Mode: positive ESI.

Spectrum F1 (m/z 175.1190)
70.0654:100[C4H8N+] 60.0560:67 175.1186:64[precursor] 116.0706:60[C5H10NO2+ from *CCCC(N)C(=O)O] 130.0974:27[C5H12N3O+] 158.0924:19[C6H12N3O2+] 112.0869:8[C5H10N3+] 114.0549:7 72.0810:5[C4H10N+] 87.0441:5 117.0546:5 112.0756:4 157.1083:4[C6H13N4O+] 115.0865:3[C5H11N2O+] 71.0606:3 71.0494:3 113.0710:3[C5H9N2O+] 159.0765:3
Assignment: [M+H]+ of Arginine (C6H14N4O2); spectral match. N=C(N)NCCCC(N)C(=O)O. (Organic acids and derivatives > Carboxylic acids and derivatives). Observed at 0.3 min.

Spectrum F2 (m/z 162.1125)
162.1125:100[precursor] 103.0390:30[C4H7O3+] 60.0812:22[C3H10N+] 102.0913:8[C5H12NO+] 85.0285:7[C4H5O2+] 84.9598:3 119.0300:2 84.0445:1[C4H6NO+] 98.0600:1[C5H8NO+] 98.9866:1 147.0250:1 116.0707:1 144.0655:1 116.9970:1 130.0861:1 84.0808:1 121.0277:1 76.0394:1
Assignment: The ion is C7H16NO3+. Estimated probability 1.00. Observed at 0.3 min.

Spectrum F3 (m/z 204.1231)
85.0285:100[C4H5O2+] 158.1288:18 60.0812:16[C3H10N+] 145.0494:13[C6H9O4+] 134.0811:8[C5H12NO3+] 71.0606:6 71.0494:6[C4H7O+] 70.0654:4 144.1019:4 57.0452:3 116.0706:2
Assignment: The ion is C9H18NO4+. Class: Carboxylic acids and derivatives. Estimated probability 1.00. Observed at 0.3 min.

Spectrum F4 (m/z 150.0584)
104.0528:100[C4H10NS+] 56.0500:93[C3H6N+] 133.0317:68[C5H9O2S+] 61.0111:35[C2H5S+] 102.0549:27[C4H8NO2+] 86.0601:24 150.0566:16[precursor] 87.0263:11[C4H7S+] 128.0191:10 74.0603:8[C3H8NO+] 74.0239:5[C2H4NO2+] 100.0243:5 84.0445:4[C4H6NO+] 94.0650:3 78.9672:3 122.0599:3 85.0285:3[C4H5O2+] 110.0086:3
Assignment: Methionine, C5H11NO2S, [M+H]+, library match (level 2). SMILES CSCCC(N)C(=O)O Stereochemistry is not determined. Observed at 0.3 min.

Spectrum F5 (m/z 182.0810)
136.0757:100[C8H10NO+] 123.0440:42[C7H7O2+] 165.0546:38[C9H9O3+] 119.0491:25[C8H7O+] 147.0440:20[C9H7O2+] 91.0541:8[C7H7+] 182.0809:5[precursor] 137.0791:4 95.0491:3[C6H7O+] 88.0216:2 96.0443:2
Assignment: Putatively Tyrosine (C9H11NO3, [M+H]+): NC(Cc1ccc(O)cc1)C(=O)O Regioisomers cannot be ruled out by MS2. Observed at 0.4 min.

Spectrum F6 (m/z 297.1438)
297.1439:100[precursor] 84.0809:55[C5H10N+] 279.1335:44[C14H19N2O4+] 130.0862:39[C6H12NO2+] 237.1233:29[C12H17N2O3+] 126.0549:24[C6H8NO2+] 126.0913:22[C7H12NO+] 166.0724:13 136.0757:13[C8H10NO+] 172.0968:11[C8H14NO3+] 122.0712:10 108.0443:10[C6H6NO+] 85.0648:8[C5H9O+] 191.1178:7[C11H15N2O+] 60.0449:6[C2H6NO+] 122.0601:5[C7H8NO+] 233.1277:4[C13H17N2O2+] 261.1229:4[C14H17N2O3+]
Assignment: The ion is C14H21N2O5+. Class: Carboxylic acids and derivatives. Estimated probability 1.00. Observed at 0.4 min.
Candidates, with the chance of each: 0.10 CC(=O)NC(CCCC[n+]1ccc(CO)c(O)c1)C(=O)O as [M]+; 0.08 CC(=O)NC(CCCC[n+]1cc(O)cc(CO)c1)C(=O)O as [M]+; 0.07 CC(=O)NC(CCCC[n+]1cc([O-])ccc1CO)C(=O)O as [M]+; 0.75 none of these

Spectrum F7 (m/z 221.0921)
175.0866:100[C10H11N2O+] 158.0601:44[C10H8NO+] 145.0495:39 130.0651:26[C9H8N+] 221.0922:21[precursor] 157.0761:19[C10H9N2+] 203.0815:11[C11H11N2O2+] 85.0285:10[C4H5O2+] 132.0443:10[C8H6NO+] 176.0376:10 205.0528:8 204.0654:6[C11H10NO3+] 130.0321:5 176.0897:4 176.0708:4[C10H10NO2+] 99.0440:3 202.1195:3 70.0654:3
Assignment: Ion C11H13N2O3+, likely [M+H]+ of C11H12N2O3; structure open. Estimated probability 0.98. Observed at 0.4 min.
Candidates for C11H12N2O3 [M+H]+, with the chance of each: 0.33 Oxindolylalanine, NC(CC1C(=O)Nc2ccccc21)C(=O)O; 0.12 O=C(O)C1CC2(O)c3ccccc3NC2N1; 0.05 O=CC1CC2(O)c3ccccc3NC2(O)N1; 0.50 none of these

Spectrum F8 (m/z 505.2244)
175.1075:100[C7H15N2O3+] 189.0868:66[C7H13N2O4+] 217.0816:48[C8H13N2O5+] 118.0862:47[C5H12NO2+] 72.0810:47[C4H10N+] 129.1021:44[C6H13N2O+] 289.1503:43[C11H21N4O5+] 60.0448:31[C2H6NO+] 271.1402:29[C11H19N4O4+] 115.0501:27[C4H7N2O2+] 172.0718:27[C6H10N3O3+] 154.0498:25[C7H8NO3+] 274.1026:22[C10H16N3O6+] 126.0548:21[C6H8NO2+] 171.0763:19[C7H11N2O3+] 127.0500:15[C5H7N2O2+] 243.1452:14[C10H19N4O3+] 331.1249:13[C12H19N4O7+]
Assignment: Ion C19H33N6O10+, likely [M+H]+ of C19H32N6O10; structure open. Estimated probability 0.92. Observed at 0.5 min.
Candidates for C19H32N6O10 [M+H]+, with the chance of each: 0.19 CC(C)C(NC(=O)CNC(=O)CNC(=O)CNC(=O)C(CCC(=O)O)NC(=O)C(N)CO)C(=O)O (in silico); 0.81 none of these

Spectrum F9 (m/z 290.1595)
85.0285:100[C4H5O2+] 290.1593:86[precursor] 111.0440:53[C6H7O2+] 129.0545:31[C6H9O3+] 213.0757:27[C10H13O5+] 60.0812:26[C3H10N+] 84.0809:18[C5H10N+] 101.0597:16[C5H9O2+] 231.0863:15[C10H15O6+] 116.0706:13[C5H10NO2+] 147.0652:11[C6H11O4+] 127.0391:10[C6H7O3+] 272.1132:9 184.0967:8[C9H14NO3+] 144.1019:8[C7H14NO2+] 84.0446:6[C4H6NO+] 130.0862:6[C6H12NO2+] 70.0654:6[C4H8N+]
Assignment: Fragments are those of a acylcarnitine. Mass fits CAR 6:1;O2, C13H23NO6, as [M+H]+. Observed at 0.5 min.

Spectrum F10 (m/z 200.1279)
200.1279:100[precursor] 154.1226:73[C9H16NO+] 140.0706:53[C7H10NO2+] 182.1173:36[C10H16NO2+] 182.0813:31 154.0864:26[C8H12NO2+] 164.1069:25[C10H14NO+] 84.0445:23[C4H6NO+] 138.0913:23[C8H12NO+] 170.1175:20[C9H16NO2+] 72.0810:20[C4H10N+] 112.0756:19[C6H10NO+] 56.0499:17[C3H6N+] 157.0971:16 74.0966:14[C4H12N+] 136.0751:14[C8H10NO+] 84.0810:11[C5H10N+] 155.9747:11
Assignment: The ion is C10H18NO3+. Estimated probability 0.99. Observed at 0.5 min.

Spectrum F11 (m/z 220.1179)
90.0549:100[C3H8NO2+] 202.1071:30[C9H16NO4+] 220.1177:25[precursor] 184.0966:24[C9H14NO3+] 116.0341:15[C4H6NO3+ from *C(=O)NCCC(=O)O] 124.0756:14[C7H10NO+] 98.0236:11[C4H4NO2+] 72.0446:10[C3H6NO+] 85.0648:8[C5H9O+] 103.0752:8[C5H11O2+ from *C(O)C(C)(C)CO] 142.0861:7[C7H12NO2+] 95.0490:4[C6H7O+] 69.0701:4[C5H9+] 166.0861:3[C9H12NO2+] 174.1122:3[C8H16NO3+] 57.0703:3[C4H9+] 59.0495:3[C3H7O+] 73.0286:2[C3H5O2+]
Assignment: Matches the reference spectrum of pantothenic acid. Formula C9H17NO5, ion [M+H]+, structure CC(C)(CO)C(O)C(=O)NCCC(=O)O. Isomers are not excluded. Observed at 0.5 min.

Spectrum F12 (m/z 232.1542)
85.0285:100[C4H5O2+] 232.1543:28[precursor] 126.0913:22[C7H12NO+] 115.0753:18[C6H11O2+] 173.0809:17[C8H13O4+] 71.0495:14[C4H7O+] 60.0812:10[C3H10N+] 84.0809:9[C5H10N+] 76.0396:9[C2H6NO2+] 139.0753:8[C8H11O2+] 97.0648:6[C6H9O+] 93.0699:6[C7H9+] 100.0757:4[C5H10NO+] 157.0861:4 127.0948:4 214.1078:4 79.0545:4 186.1126:3
Assignment: Fragments are those of a acylcarnitine. Mass fits CAR 4:0, C11H21NO4, as [M+H]+. The spectrum gives chain length, not branching or attachment site. Observed at 0.6 min.

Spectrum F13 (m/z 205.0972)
188.0706:100[C11H10NO2+] 146.0600:88[C9H8NO+] 144.0807:14[C10H10N+] 118.0650:10[C8H8N+] 159.0917:8[C10H11N2+] 83.0856:7 76.0395:7 132.0807:6[C9H10N+] 189.0738:6 186.0580:4 170.0599:4[C11H8NO+] 147.0635:3 178.0499:3 123.0803:3 81.0701:2 84.0809:2
Assignment: Level 2: Tryptophan | C11H12N2O2 | [M+H]+ | NC(Cc1c[nH]c2ccccc12)C(=O)O Ambiguous: O=C(O)CNCc1c[nH]c2ccccc12 fits too. Observed at 0.8 min.

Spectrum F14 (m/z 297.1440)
297.1440:100[precursor] 84.0809:31[C5H10N+] 126.0549:20[C6H8NO2+] 130.0862:15[C6H12NO2+] 126.0913:8[C7H12NO+] 255.1337:8[C12H19N2O4+] 192.1014:5[C11H14NO2+] 86.0965:5[C5H12N+] 209.1283:4[C11H17N2O2+] 110.0964:4[C7H12N+] 60.0448:3[C2H6NO+] 85.0650:3[C5H9O+] 154.0860:3[C8H12NO2+] 279.1337:3[C14H19N2O4+] 172.0969:3[C8H14NO3+] 210.1123:3[C11H16NO3+] 128.1069:2[C7H14NO+] 128.0705:2[C6H10NO2+]
Assignment: The ion is C14H21N2O5+. Class: Carboxylic acids and derivatives. Estimated probability 1.00. Observed at 0.9 min.

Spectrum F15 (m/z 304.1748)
304.1751:100[precursor] 85.0285:82[C4H5O2+] 86.0965:80[C5H12N+] 125.0596:62[C7H9O2+] 84.0809:50[C5H10N+] 132.1019:45[C6H14NO2+] 143.0702:39[C7H11O3+] 145.0605:30 178.9789:29 173.0556:23 227.0916:23[C11H15O5+] 240.1348:21[C13H20O4+•] 198.1126:21[C10H16NO3+] 143.1179:20 60.0812:20[C3H10N+] 130.0499:18[C5H8NO3+] 127.0502:18 70.0290:18[C3H4NO+]
Assignment: Level 3: CAR 7:1;O2 | C14H25NO6 | [M+H]+. Only the carbons, unsaturation and extra oxygens of the chain are known. Observed at 0.9 min.

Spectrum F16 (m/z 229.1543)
116.0706:100[C5H10NO2+] 86.0965:69[C5H12N+] 146.0600:22 70.0654:20[C4H8N+] 188.0711:17 229.1544:16[precursor] 210.1125:13 76.0394:7[C2H6NO2+] 72.0810:6[C4H10N+] 183.1122:6[C9H15N2O2+] 184.0972:6[C9H14NO3+] 137.0597:6[C8H9O2+] 144.0809:5[C10H10N+] 93.0700:5[C7H9+] 135.0807:5[C9H11O+] 109.0649:5[C7H9O+] 182.1174:4[C10H16NO2+] 84.0446:4[C4H6NO+]
Assignment: Ion C11H21N2O3+, likely [M+H]+ of C11H20N2O3; structure open. Class: Carboxylic acids and derivatives. Estimated probability 0.97. Observed at 1.0 min.
Candidates for C11H20N2O3 [M+H]+, with the chance of each: 0.18 Leucylproline, CC(C)CC(N)C(=O)N1CCCC1C(=O)O; 0.14 H-Ile-Pro-OH, CCC(C)C(N)C(=O)N1CCCC1C(=O)O; 0.68 none of these

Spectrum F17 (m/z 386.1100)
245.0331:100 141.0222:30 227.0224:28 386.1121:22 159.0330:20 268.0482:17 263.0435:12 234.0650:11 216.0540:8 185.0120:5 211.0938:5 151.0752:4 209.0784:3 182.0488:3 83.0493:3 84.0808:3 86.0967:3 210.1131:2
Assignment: No annotation. Observed at 1.0 min.

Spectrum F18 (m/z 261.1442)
86.0965:100[C5H12N+] 132.1018:64[C6H14NO2+] 84.0445:38[C4H6NO+] 130.0498:17[C5H8NO3+] 198.1123:15[C10H16NO3+] 84.0808:15 244.1181:13[C11H18NO5+] 130.0862:10 156.9946:6 202.1442:5 175.9641:4 57.0703:4 142.0497:4[C6H8NO3+] 86.0600:3[C4H8NO+] 152.1061:2[C9H14NO+] 169.0851:2[C9H13O3+] 170.1168:2[C9H16NO2+]
Assignment: C11H20N2O5, seen as [M+H]+. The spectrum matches gamma-Glutamylleucine, CC(C)CC(NC(=O)CCC(N)C(=O)O)C(=O)O (MSI level 2). A positional isomer or stereoisomer could give the same spectrum. Observed at 1.0 min.

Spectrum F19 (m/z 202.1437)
58.0656:100[C3H8N+] 85.0648:47[C5H9O+] 129.0545:43[C6H9O3+] 59.0495:18[C3H7O+] 132.9692:16 76.0395:14[C2H6NO2+] 101.0597:13[C5H9O2+] 153.0909:13[C9H13O2+] 178.9739:10 81.0700:9[C6H9+] 156.0469:8 160.9644:7 111.0439:7[C6H7O2+] 83.0493:6[C5H7O+] 148.9645:6 127.0753:6[C7H11O2+] 178.9566:6 156.9758:5
Assignment: The ion is C10H20NO3+. Estimated probability 0.99. Observed at 1.0 min.

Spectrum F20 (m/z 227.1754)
100.1120:100[C6H14N+] 227.1753:32[precursor] 209.1647:25[C12H21N2O+] 83.0856:5[C6H11+] 55.0547:4 101.1153:3
Assignment: The ion is C12H23N2O2+. Estimated probability 1.00. Observed at 1.2 min.

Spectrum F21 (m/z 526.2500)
213.1233:100[C10H17N2O3+] 70.0654:61[C4H8N+] 116.0706:15[C5H10NO2+] 74.0603:13[C3H8NO+] 214.1280:3 175.0659:3 101.1125:3 312.0101:3 58.9369:3
Assignment: Ion C23H36N5O9+, likely [M+H]+ of C23H35N5O9; structure open. Estimated probability 0.96. Observed at 1.4 min.

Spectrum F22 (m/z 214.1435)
93.0699:100[C7H9+] 214.1435:92[precursor] 111.0804:66[C7H11O+] 168.1382:64[C10H18NO+] 172.9404:36 76.0396:33[C2H6NO2+] 141.0004:32 149.9404:30 190.9519:28 97.0648:26[C6H9O+] 86.0965:25[C5H12N+] 154.9314:24 168.1017:24[C9H14NO2+] 195.9565:23 112.0758:21[C6H10NO+] 172.9537:19 139.0754:19[C8H11O2+] 131.9297:18
Assignment: The ion is C11H20NO3+. Estimated probability 0.99. Observed at 1.5 min.

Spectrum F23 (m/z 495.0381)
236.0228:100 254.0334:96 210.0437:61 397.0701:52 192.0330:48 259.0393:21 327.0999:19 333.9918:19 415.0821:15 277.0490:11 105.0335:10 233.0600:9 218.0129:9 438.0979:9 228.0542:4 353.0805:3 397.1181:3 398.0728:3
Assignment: Unknown. Observed at 1.5 min.

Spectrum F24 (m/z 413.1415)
136.0617:100[C5H6N5+ protonated adenine] 162.0410:79[C6H4N5O+] 281.0988:60[C10H13N6O4+ from *n1cnc2c(NC(=O)NC(C(=O)O)C(C)O)ncnc21] 120.0655:16[C4H10NO3+ from *NC(C(=O)O)C(C)O] 282.1013:3 130.0498:3 268.1037:2 137.0662:2 163.0462:2
Assignment: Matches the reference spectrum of N6-Threonylcarbamoyladenosine. Formula C15H20N6O8, ion [M+H]+, structure CC(O)C(NC(=O)Nc1ncnc2c1ncn2C1OC(CO)C(O)C1O)C(=O)O. Observed at 1.9 min.

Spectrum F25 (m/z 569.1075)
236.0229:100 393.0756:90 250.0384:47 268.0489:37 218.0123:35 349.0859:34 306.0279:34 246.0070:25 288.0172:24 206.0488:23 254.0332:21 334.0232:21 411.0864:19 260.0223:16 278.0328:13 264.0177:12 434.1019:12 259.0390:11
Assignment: Not annotated. Observed at 2.1 min.

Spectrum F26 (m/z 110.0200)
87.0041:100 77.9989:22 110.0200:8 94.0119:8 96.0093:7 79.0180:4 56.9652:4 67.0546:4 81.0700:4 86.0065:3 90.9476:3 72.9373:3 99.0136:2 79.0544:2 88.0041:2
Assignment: No confident match or formula. Observed at 2.2 min.

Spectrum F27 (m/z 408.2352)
408.2351:100[precursor] 380.2404:60[C17H30N7O3+] 70.0654:37[C4H8N+] 157.1086:26[C6H13N4O+] 195.1126:24[C10H15N2O2+] 112.0869:23[C5H10N3+] 237.1349:13[C11H17N4O2+] 363.2151:10[C17H27N6O3+] 351.2135:10[C16H27N6O3+] 212.1396:10[C10H18N3O2+] 115.0865:10[C5H11N2O+] 136.0757:10[C8H10NO+] 126.0549:9[C6H8NO2+] 169.1077:9[C7H13N4O+] 116.0706:9[C5H10NO2+] 209.1401:8[C10H17N4O+] 192.1140:5[C10H14N3O+] 167.1182:5[C9H15N2O+]
Assignment: Ion C18H30N7O4+, likely [M+H]+ of C18H29N7O4; structure open. Estimated probability 0.96. Observed at 2.2 min.
Candidates for C18H29N7O4 [M+H]+, with the chance of each: 0.14 N=C(N)NCCCC1NC(=O)C2CCCN2C(=O)C2CCCN2C(=O)CNC1=O (in silico); 0.05 N=C(N)NCCCC1NC(=O)CNC(=O)C2CCCN2C(=O)C2CCCN2C1=O (in silico); 0.81 none of these

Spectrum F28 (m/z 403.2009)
247.1109:100[C10H19N2O3S+] 70.0654:98[C4H8N+] 129.1021:12[C6H13N2O+] 72.0811:6[C4H10N+] 248.1136:6 116.0708:3 71.0688:2 150.0586:2
Assignment: Ion C17H31N4O5S+, likely [M+H]+ of C17H30N4O5S; structure open. Class: Polypeptides. Estimated probability 0.99. Observed at 2.2 min.
Candidates for C17H30N4O5S [M+H]+, with the chance of each: 0.22 CSCCC(NC(=O)C1CCCN1C(=O)C(NC(=O)CN)C(C)C)C(=O)O (in silico); 0.78 none of these

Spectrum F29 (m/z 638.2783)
70.0654:100[C4H8N+] 155.0814:37[C7H11N2O2+] 224.1032:28[C10H14N3O3+] 242.1133:19[C10H16N3O4+] 494.2257:18 127.0867:18[C6H11N2O+] 166.0867:12[C9H12NO2+] 368.1567:11[C15H22N5O6+] 299.1353:10[C12H19N4O5+] 145.0610:9[C5H9N2O3+] 281.1237:9 172.1084:5[C7H14N3O2+] 175.0710:4[C6H11N2O4+] 253.1182:4[C12H17N2O4+] 169.0604:4[C7H9N2O3+] 115.0868:4[C5H11N2O+] 254.1141:4 386.1687:4
Assignment: Ion C27H40N7O11+, likely [M+H]+ of C27H39N7O11; structure open. Class: Polypeptides. Estimated probability 0.90. Observed at 2.2 min.

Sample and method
Sample origin: Mus musculus
Mass spectrometer: Q Exactive
Study design: Mouse serum metabolomics comparing sleep-deprived mice with controls. Serum was collected at necropsy and analysed by untargeted LC-MS/MS in positive mode.
Extract: methanol-water (4:1)
Material: serum
Health: healthy
Strain: C57BL/6N
Method: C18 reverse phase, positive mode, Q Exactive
Treatment: control (no sleep deprivation)
Data set: ONR Primary - plasma
